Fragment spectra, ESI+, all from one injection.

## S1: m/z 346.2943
- top (>50%): 101.059 [C5H9O2+]
- high (15-50%): 95.085 [C7H11+]; 109.101 [C8H13+]
- mid (4-15%): 97.101 [C7H13+]; 103.067; 104.071 [C4H10NO2+]; 111.117 [C8H15+]; 123.117 [C9H15+]; 198.032; 208.005; 228.232 [C14H30NO+ loss of C5H10O3]; 248.269; 291.022; 314.681
ID: Best ion formula, uncertain: C19H40NO4+. Retention time: 608 s.

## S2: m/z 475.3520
- top (>50%): 91.054 [C7H7+]; 108.081 [C7H10N+]
- high (15-50%): 219.113 [C12H15N2O2+]; 415.332 [C26H43N2O2+ loss of C2H4O2]
- mid (4-15%): 112.039 [C5H6NO2+]; 130.050 [C5H8NO3+]; 177.102 [C10H13N2O+]; 237.123 [C12H17N2O3+]
- low (<4%): 102.055; 195.113
ID: C28H47N2O4+; most likely C28H46N2O4 as [M+H]+. No structure assigned. Class: Carboxylic acids and derivatives. Retention time: 631 s.
Structure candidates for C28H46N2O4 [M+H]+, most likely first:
  CCCCCCCCCCCCCCCC(=O)OCC(NC(C)=O)C(=O)NCc1ccccc1 (in silico) (0.21)
  not listed (0.79)

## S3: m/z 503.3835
- top (>50%): 91.054 [C7H7+]; 108.081 [C7H10N+]
- high (15-50%): 219.113 [C12H15N2O2+]; 443.363 [C28H47N2O2+ loss of C2H4O2]
- mid (4-15%): 112.039 [C5H6NO2+]; 130.050 [C5H8NO3+]; 177.102 [C10H13N2O+]; 195.113 [C10H15N2O2+]; 237.123 [C12H17N2O3+]
ID: C30H51N2O4+; most likely C30H50N2O4 as [M+H]+. No structure assigned. Retention time: 773 s.
Structure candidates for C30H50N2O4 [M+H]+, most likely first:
  CCCCCCCCCCCCCCCCCC(=O)OCC(NC(C)=O)C(=O)NCc1ccccc1 (in silico) (0.17)
  not listed (0.83)

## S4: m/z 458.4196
- top (>50%): 325.310 [C21H41O2+ loss of C6H15NO2]; 458.420 [precursor]
- high (15-50%): 174.149 [C9H20NO2+]
- mid (4-15%): 156.138 [C9H18NO+]; 440.410 [C27H54NO3+ loss of H2O]
ID: C27H56NO4+; most likely C27H55NO4 as [M+H]+. No structure assigned. Class: Fatty Acyls. Retention time: 863 s.

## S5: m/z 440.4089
- top (>50%): 340.321 [C21H42NO2+ loss of C6H12O]; 440.410 [precursor]
- mid (4-15%): 283.263 [C18H35O2+ loss of C9H19NO]; 300.290 [C18H38NO2+ loss of C9H16O]
- low (<4%): 384.347 [C23H46NO3+ loss of C4H8]
ID: C27H54NO3+; most likely C27H53NO3 as [M+H]+. No structure assigned. Retention time: 926 s.
Structure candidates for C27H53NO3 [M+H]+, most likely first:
  CCCCCCCCCCCCCCCC(=O)OCCN1C(C)(C)CC(O)CC1(C)C (in silico) (0.20)
  not listed (0.80)

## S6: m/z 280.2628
- top (>50%): 245.226 [C18H29+ loss of H2O + NH3]; 263.237 [C18H31O+ loss of NH3]; 280.263 [precursor]
- mid (4-15%): 95.085 [C7H11+ loss of C11H23NO]; 109.101 [C8H13+ loss of C10H21NO]; 123.117 [C9H15+ loss of C9H19NO]; 128.107 [C7H14NO+ loss of C11H20]; 135.117 [C10H15+ loss of C8H19NO]; 149.132 [C11H17+ loss of C7H17NO]; 151.148 [C11H19+ loss of C7H15NO]; 161.132; 163.148 [C12H19+ loss of C6H15NO]; 165.164 [C12H21+ loss of C6H13NO]; 179.179 [C13H23+ loss of C5H11NO]
ID: Ion formula C18H34NO+; adduct and structure open. Class: Fatty Acyls. Retention time: 498 s.

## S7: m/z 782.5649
- top (>50%): 146.982 [C2H5NaO4P+]; 577.519 [C37H69O4+]; 599.501
- high (15-50%): 723.494 [C39H73NaO8P+ loss of C3H9N]
- mid (4-15%): 467.254 [C23H41NaO6P+]; 600.506; 782.567 [precursor]
- low (<4%): 578.523
ID: [M+Na]+ of PC 34:1, C42H82NO8P. Retention time: 1215 s.

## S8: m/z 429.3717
- top (>50%): 165.091 [C10H13O2+]; 429.373 [precursor]
- high (15-50%): 163.112 [C11H15O+]
- mid (4-15%): 149.096 [C10H13O+]; 175.112 [C12H15O+]; 177.091 [C11H13O2+]; 191.107 [C12H15O2+]; 205.122 [C13H17O2+]; 219.138 [C14H19O2+]; 233.154 [C15H21O2+ loss of C14H28]; 247.170 [C16H23O2+ loss of C13H26]; 289.216 [C19H29O2+ loss of C10H20]; 303.232 [C20H31O2+ loss of C9H18]; 401.342 [C27H45O2+ loss of C2H4]
ID: Ion formula C29H49O2+; adduct and structure open. Class: Prenol lipids. Retention time: 1133 s.

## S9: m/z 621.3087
- top (>50%): 509.185 [C25H35O7P2+ loss of C8H16]; 621.310 [precursor]
- high (15-50%): 215.143 [C15H19O+]; 223.052 [C11H12O3P+]; 271.206 [C19H27O+]; 279.114 [C15H20O3P+]; 335.177 [C19H28O3P+]; 433.154 [C19H31O7P2+ loss of C14H20]; 453.123 [C21H27O7P2+ loss of C12H24]
- mid (4-15%): 159.080 [C11H11O+]; 213.164 [C16H21+]; 243.174 [C17H23O+]; 397.060 [C17H19O7P2+]; 565.248 [C29H43O7P2+ loss of C4H8]
ID: C33H51O7P2+; most likely C33H50O7P2 as [M+H]+. No structure assigned. Class: Benzene and substituted derivatives. Retention time: 745 s.
Structure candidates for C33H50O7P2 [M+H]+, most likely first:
  CC(C)(C)c1ccc(OP2OCC3(CO2)COP(=O)(Oc2ccc(C(C)(C)C)cc2C(C)(C)C)OC3)c(C(C)(C)C)c1 (0.30)
  CC(C)(C)c1ccc(OP2(=O)OCC3(CO2)COP(=O)(c2ccc(C(C)(C)C)cc2C(C)(C)C)OC3)c(C(C)(C)C)c1 (in silico) (0.04)
  not listed (0.66)

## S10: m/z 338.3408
- top (>50%): 338.342 [precursor]
- high (15-50%): 97.101 [C7H13+]; 303.305 [C22H39+ loss of H2O + NH3]; 321.315 [C22H41O+ loss of NH3]
- mid (4-15%): 95.085; 109.101 [C8H13+]; 111.117 [C8H15+]; 114.091 [C6H12NO+]; 121.101 [C9H13+]; 128.107 [C7H14NO+]; 135.117 [C10H15+]; 142.123 [C8H16NO+ loss of C14H28]; 149.132 [C11H17+ loss of C11H27NO]; 163.148 [C12H19+ loss of C10H25NO]
ID: Lipid FA 22:1 amide (C22H43NO, [M+H]+), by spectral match. (fatty acid amide). Retention time: 837 s.

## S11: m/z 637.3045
- top (>50%): 581.243 [C25H41O15+ loss of C4H8]
- high (15-50%): 393.087 [C11H21O15+]; 525.181 [C21H33O15+ loss of C8H16]; 637.303 [precursor]
- mid (4-15%): 337.024 [C7H13O15+]; 469.118 [C17H25O15+ loss of C12H24]
ID: Formula only (level 4): C29H48O15, [M+H]+. Retention time: 515 s.

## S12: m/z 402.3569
- top (>50%): 101.059 [C5H9O2+]
- high (15-50%): 95.085 [C7H11+]; 97.101 [C7H13+]; 109.101 [C8H13+]; 283.263 [C18H35O2+ loss of C5H13NO2]
- mid (4-15%): 101.081; 104.070; 111.117 [C8H15+]; 123.117 [C9H15+]; 135.117 [C10H15+]; 149.132 [C11H17+]; 168.021; 284.295 [C18H38NO+ loss of C5H10O3]
- low (<4%): 121.099
ID: Ion formula C23H48NO4+; adduct and structure open. Class: Fatty Acyls. Retention time: 900 s.

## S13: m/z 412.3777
- top (>50%): 312.290 [C19H38NO2+ loss of C6H12O]; 412.378 [precursor]
- mid (4-15%): 255.232 [C16H31O2+ loss of C9H19NO]; 272.258 [C16H34NO2+ loss of C9H16O]
- low (<4%): 356.316 [C21H42NO3+ loss of C4H8]
ID: C25H50NO3+; most likely C25H49NO3 as [M+H]+. No structure assigned. Class: Fatty Acyls. Retention time: 777 s.
Structure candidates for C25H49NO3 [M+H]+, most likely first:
  CCCCCCCCCCCCCC(=O)OCCN1C(C)(C)CC(O)CC1(C)C (in silico) (0.18)
  not listed (0.82)

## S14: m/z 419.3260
- top (>50%): 91.054 [C7H7+]; 108.081 [C7H10N+]; 209.128 [C11H17N2O2+]; 284.258 [C17H34NO2+ loss of C8H9NO]
- high (15-50%): 177.102 [C10H13N2O+]
- mid (4-15%): 164.107 [C10H14NO+]; 280.227 [C17H30NO2+ loss of C8H13NO]; 312.253 [C18H34NO3+ loss of C7H9N]; 387.300 [C24H39N2O2+ loss of CH4O]
ID: C25H43N2O3+; most likely C25H42N2O3 as [M+H]+. No structure assigned. Retention time: 513 s.

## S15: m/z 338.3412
- top (>50%): 338.342 [precursor]
- high (15-50%): 97.101 [C7H13+]; 303.305 [C22H39+ loss of H2O + NH3]; 321.315 [C22H41O+ loss of NH3]
- mid (4-15%): 95.085; 109.101 [C8H13+]; 111.117 [C8H15+]; 114.091 [C6H12NO+]; 121.101 [C9H13+]; 128.107 [C7H14NO+]; 135.117 [C10H15+]; 142.123 [C8H16NO+ loss of C14H28]; 149.132 [C11H17+ loss of C11H27NO]; 163.148 [C12H19+ loss of C10H25NO]
ID: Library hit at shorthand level: FA 22:1 amide | C22H43NO | [M+H]+. Belongs to fatty acid amide. Retention time: 847 s.

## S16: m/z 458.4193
- top (>50%): 174.149 [C9H20NO2+]; 325.310 [C21H41O2+ loss of C6H15NO2]; 458.421 [precursor]
- mid (4-15%): 156.138 [C9H18NO+]; 440.410 [C27H54NO3+ loss of H2O]
ID: C27H56NO4+; most likely C27H55NO4 as [M+H]+. No structure assigned. Class: Fatty Acyls. Retention time: 882 s.
Structure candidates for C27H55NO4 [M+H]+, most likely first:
  CCCCCCCCCCCCCCCCCC(=O)OC(C)CN(CC(C)O)CC(C)O (in silico) (0.10)
  not listed (0.90)

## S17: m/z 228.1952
- top (>50%): 95.085 [C7H11+ loss of C6H15NO2]; 175.148 [C13H19+ loss of 2 H2O + NH3]; 193.159 [C13H21O+ loss of H2O + NH3]; 210.185 [C13H24NO+ loss of H2O]; 228.196 [precursor]
- high (15-50%): 97.101 [C7H13+ loss of C6H13NO2]; 109.101 [C8H13+ loss of C5H13NO2]; 133.101 [C10H13+ loss of C3H13NO2]; 151.148 [C11H19+ loss of C2H7NO2]; 211.169 [C13H23O2+ loss of NH3]
- mid (4-15%): 119.085 [C9H11+ loss of C4H15NO2]; 123.117 [C9H15+ loss of C4H11NO2]; 137.096; 147.117 [C11H15+ loss of C2H11NO2]
ID: Ion formula C13H26NO2+; adduct and structure open. Class: Fatty Acyls. Retention time: 589 s.

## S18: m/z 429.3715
- top (>50%): 165.091 [C10H13O2+]; 429.372 [precursor]
- high (15-50%): 163.112 [C11H15O+]
- mid (4-15%): 149.096 [C10H13O+]; 175.112 [C12H15O+]; 177.091 [C11H13O2+]; 191.107 [C12H15O2+]; 205.122 [C13H17O2+]; 219.138 [C14H19O2+]; 233.153 [C15H21O2+ loss of C14H28]; 275.200 [C18H27O2+ loss of C11H22]; 289.216 [C19H29O2+ loss of C10H20]; 303.232 [C20H31O2+ loss of C9H18]; 401.341 [C27H45O2+ loss of C2H4]
ID: Ion formula C29H49O2+; adduct and structure open. Class: Prenol lipids. Retention time: 1141 s.

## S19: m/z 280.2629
- top (>50%): 245.226 [C18H29+ loss of H2O + NH3]; 263.237 [C18H31O+ loss of NH3]; 280.263 [precursor]
- mid (4-15%): 95.085 [C7H11+ loss of C11H23NO]; 109.101 [C8H13+ loss of C10H21NO]; 114.091 [C6H12NO+ loss of C12H22]; 123.117 [C9H15+ loss of C9H19NO]; 128.107 [C7H14NO+ loss of C11H20]; 133.101 [C10H13+ loss of C8H21NO]; 135.117 [C10H15+ loss of C8H19NO]; 149.132 [C11H17+ loss of C7H17NO]; 161.132; 165.164 [C12H21+ loss of C6H13NO]; 179.179 [C13H23+ loss of C5H11NO]
ID: Ion formula C18H34NO+; adduct and structure open. Retention time: 517 s.

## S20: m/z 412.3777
- top (>50%): 312.290 [C19H38NO2+ loss of C6H12O]; 412.379 [precursor]
- high (15-50%): 272.259 [C16H34NO2+ loss of C9H16O]
- mid (4-15%): 255.232 [C16H31O2+ loss of C9H19NO]
- low (<4%): 356.316 [C21H42NO3+ loss of C4H8]
ID: C25H50NO3+; most likely C25H49NO3 as [M+H]+. No structure assigned. Class: Fatty Acyls. Retention time: 769 s.
Structure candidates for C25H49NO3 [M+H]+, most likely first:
  CCCCCCCCCCCCCC(=O)OCCN1C(C)(C)CC(O)CC1(C)C (in silico) (0.18)
  not listed (0.82)

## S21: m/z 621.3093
- top (>50%): 621.311 [precursor]
- high (15-50%): 223.052 [C11H12O3P+]; 271.206 [C19H27O+]; 279.115 [C15H20O3P+]; 335.178 [C19H28O3P+]; 433.155 [C19H31O7P2+ loss of C14H20]; 453.123 [C21H27O7P2+ loss of C12H24]; 509.186 [C25H35O7P2+ loss of C8H16]
- mid (4-15%): 159.081 [C11H11O+]; 213.164 [C16H21+]; 215.143 [C15H19O+]; 243.174 [C17H23O+]; 377.092 [C15H23O7P2+]; 565.248 [C29H43O7P2+ loss of C4H8]
ID: C33H51O7P2+; most likely C33H50O7P2 as [M+H]+. No structure assigned. Class: Benzene and substituted derivatives. Retention time: 726 s.
Structure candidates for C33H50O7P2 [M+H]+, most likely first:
  CC(C)(C)c1ccc(OP2OCC3(CO2)COP(=O)(Oc2ccc(C(C)(C)C)cc2C(C)(C)C)OC3)c(C(C)(C)C)c1 (0.30)
  CC(C)(C)c1ccc(OP2(=O)OCC3(CO2)COP(=O)(c2ccc(C(C)(C)C)cc2C(C)(C)C)OC3)c(C(C)(C)C)c1 (in silico) (0.04)
  not listed (0.66)

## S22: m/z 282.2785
- top (>50%): 282.279 [precursor]
- high (15-50%): 247.242 [C18H31+ loss of H2O + NH3]; 265.253 [C18H33O+ loss of NH3]
- mid (4-15%): 95.085 [C7H11+ loss of C11H25NO]; 97.101 [C7H13+ loss of C11H23NO]; 109.101 [C8H13+ loss of C10H23NO]; 111.117 [C8H15+ loss of C10H21NO]; 114.091 [C6H12NO+ loss of C12H24]; 121.101 [C9H13+ loss of C9H23NO]; 128.107 [C7H14NO+ loss of C11H22]; 135.117 [C10H15+ loss of C8H21NO]; 142.123 [C8H16NO+ loss of C10H20]; 149.132 [C11H17+ loss of C7H19NO]; 163.148
ID: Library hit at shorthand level: FA 18:1 amide | C18H35NO | [M+H]+. Compound class: fatty acid amide. Retention time: 592 s.

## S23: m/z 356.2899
- top (>50%): 146.092 [C5H12N3O2+]; 356.290 [precursor]
- mid (4-15%): 104.070 [C4H10NO2+]; 128.082 [C5H10N3O+]
- low (<4%): 228.232
ID: C19H38N3O3+; most likely C19H37N3O3 as [M+H]+. No structure assigned. Retention time: 498 s.
Structure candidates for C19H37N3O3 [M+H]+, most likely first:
  CCCCCCCCCCCCCC(=O)NC(=N)N(C)CC(=O)OC (in silico) (0.15)
  not listed (0.85)

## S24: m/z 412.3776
- top (>50%): 146.118 [C7H16NO2+]
- mid (4-15%): 376.288
ID: C25H50NO3+; most likely C25H49NO3 as [M+H]+. No structure assigned. Retention time: 840 s.
Structure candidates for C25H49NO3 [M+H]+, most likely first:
  methyl 4-methyl-2-(octadecanoylamino)pentanoate, CCCCCCCCCCCCCCCCCC(=O)NC(CC(C)C)C(=O)OC (0.12)
  2-(octadecanoylamino)heptanoic acid, CCCCCCCCCCCCCCCCCC(=O)NC(CCCCC)C(=O)O (0.04)
  not listed (0.84)

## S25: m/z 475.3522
- top (>50%): 91.054 [C7H7+]; 108.081 [C7H10N+]
- high (15-50%): 205.105; 206.111; 219.113 [C12H15N2O2+]; 415.330 [C26H43N2O2+ loss of C2H4O2]
- mid (4-15%): 112.039 [C5H6NO2+]; 130.050 [C5H8NO3+]; 162.110; 163.117; 177.102 [C10H13N2O+]; 223.138; 237.123 [C12H17N2O3+]
- low (<4%): 102.055
ID: C28H47N2O4+; most likely C28H46N2O4 as [M+H]+. No structure assigned. Retention time: 642 s.
Structure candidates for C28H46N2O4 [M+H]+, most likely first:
  CCCCCCCCCCCCCCCC(=O)OCC(NC(C)=O)C(=O)NCc1ccccc1 (in silico) (0.21)
  not listed (0.79)

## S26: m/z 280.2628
- top (>50%): 245.227 [C18H29+ loss of H2O + NH3]; 263.237 [C18H31O+ loss of NH3]; 280.263 [precursor]
- high (15-50%): 109.101 [C8H13+ loss of C10H21NO]
- mid (4-15%): 95.085 [C7H11+ loss of C11H23NO]; 114.091 [C6H12NO+ loss of C12H22]; 123.117 [C9H15+ loss of C9H19NO]; 128.107 [C7H14NO+ loss of C11H20]; 135.117 [C10H15+ loss of C8H19NO]; 137.133 [C10H17+ loss of C8H17NO]; 142.123 [C8H16NO+ loss of C10H18]; 149.132 [C11H17+ loss of C7H17NO]; 163.148 [C12H19+ loss of C6H15NO]; 165.164 [C12H21+ loss of C6H13NO]
ID: Ion formula C18H34NO+; adduct and structure open. Retention time: 509 s.

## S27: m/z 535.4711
- top (>50%): 535.472 [precursor]
- high (15-50%): 95.085 [C7H11+]; 97.101 [C7H13+]; 109.101 [C8H13+]; 121.101 [C9H13+]; 135.117 [C10H15+]; 209.190 [C14H25O+]
- mid (4-15%): 93.070 [C7H9+]; 107.085 [C8H11+]; 111.117 [C8H15+]; 123.117 [C9H15+]; 149.133 [C11H17+]; 191.180 [C14H23+]; 253.253 [C17H33O+]
ID: Ion formula C34H63O4+; adduct and structure open. Class: Glycerolipids. Retention time: 822 s.

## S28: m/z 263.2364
- top (>50%): 263.237 [precursor]
- high (15-50%): 245.227 [C18H29+ loss of H2O]
- mid (4-15%): 95.085 [C7H11+ loss of C11H20O]; 109.101 [C8H13+ loss of C10H18O]; 123.117 [C9H15+ loss of C9H16O]; 137.133 [C10H17+ loss of C8H14O]; 165.164 [C12H21+ loss of C6H10O]
- low (<4%): 121.101 [C9H13+ loss of C9H18O]; 135.117 [C10H15+ loss of C8H16O]; 149.133 [C11H17+ loss of C7H14O]; 151.148 [C11H19+ loss of C7H12O]; 161.133 [C12H17+ loss of C6H14O]; 163.148 [C12H19+ loss of C6H12O]; 175.148 [C13H19+ loss of C5H12O]
ID: Ion formula C18H31O+; adduct and structure open. Class: Fatty Acyls. Retention time: 494 s.

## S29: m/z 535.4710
- top (>50%): 535.471 [precursor]
- high (15-50%): 95.085 [C7H11+]; 97.101 [C7H13+]; 109.101 [C8H13+]; 121.101 [C9H13+]; 123.117 [C9H15+]; 135.117 [C10H15+]; 209.190 [C14H25O+]
- mid (4-15%): 93.069 [C7H9+]; 107.085 [C8H11+]; 111.117 [C8H15+]; 149.132 [C11H17+]; 191.179 [C14H23+]; 253.252 [C17H33O+]
ID: Ion formula C34H63O4+; adduct and structure open. Class: Glycerolipids. Retention time: 832 s.

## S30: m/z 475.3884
- top (>50%): 91.054 [C7H7+]; 108.081 [C7H10N+]; 209.128 [C11H17N2O2+]
- high (15-50%): 177.102 [C10H13N2O+]; 340.321 [C21H42NO2+ loss of C8H9NO]
- mid (4-15%): 164.107 [C10H14NO+]; 336.289 [C21H38NO2+ loss of C8H13NO]; 443.363 [C28H47N2O2+ loss of CH4O]
- low (<4%): 363.200; 368.317
ID: C29H51N2O3+; most likely C29H50N2O3 as [M+H]+. No structure assigned. Retention time: 760 s.
Structure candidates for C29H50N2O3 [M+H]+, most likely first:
  CCCCCCCCCCCCCCCCCC(=O)NC(COC)C(=O)NCc1ccccc1 (in silico) (0.21)
  not listed (0.79)

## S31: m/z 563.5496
- top (>50%): 256.015; 282.279 [C18H36NO+]
- high (15-50%): 247.242 [C18H31+]; 265.252 [C18H33O+]
- mid (4-15%): 95.085 [C7H11+]; 97.101 [C7H13+]; 109.101 [C8H13+]; 111.117 [C8H15+]; 114.091 [C6H12NO+]; 128.108 [C7H14NO+]; 135.117 [C10H15+]; 149.133 [C11H17+]; 264.269 [C18H34N+]; 325.036
ID: Ion formula C36H71N2O2+; adduct and structure open. Class: Fatty Acyls. Retention time: 577 s.

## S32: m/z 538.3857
- top (>50%): 184.073 [C5H15NO4P+]
- high (15-50%): 104.107 [C5H14NO+]; 538.386 [precursor]
- mid (4-15%): 520.376 [C27H55NO6P+ loss of H2O]
- low (<4%): 355.321
ID: [M+H]+ of LPC 19:0, C27H56NO7P (rule-based lipid annotation). Retention time: 597 s.

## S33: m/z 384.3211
- top (>50%): 146.092 [C5H12N3O2+]; 384.322 [precursor]
- mid (4-15%): 104.070 [C4H10NO2+]; 128.082 [C5H10N3O+]
- low (<4%): 256.264
ID: C21H42N3O3+; most likely C21H41N3O3 as [M+H]+. No structure assigned. Class: Carboxylic acids and derivatives. Retention time: 602 s.
Structure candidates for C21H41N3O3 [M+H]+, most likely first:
  CCCCCCCCCCCCCCCC(=O)NC(=N)N(C)CC(=O)OC (in silico) (0.15)
  not listed (0.85)

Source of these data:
Mass spectrometer: LTQ Velos ETD
Run type: pooled QC
Method: lipidomics LC-MS/MS positive mode
Data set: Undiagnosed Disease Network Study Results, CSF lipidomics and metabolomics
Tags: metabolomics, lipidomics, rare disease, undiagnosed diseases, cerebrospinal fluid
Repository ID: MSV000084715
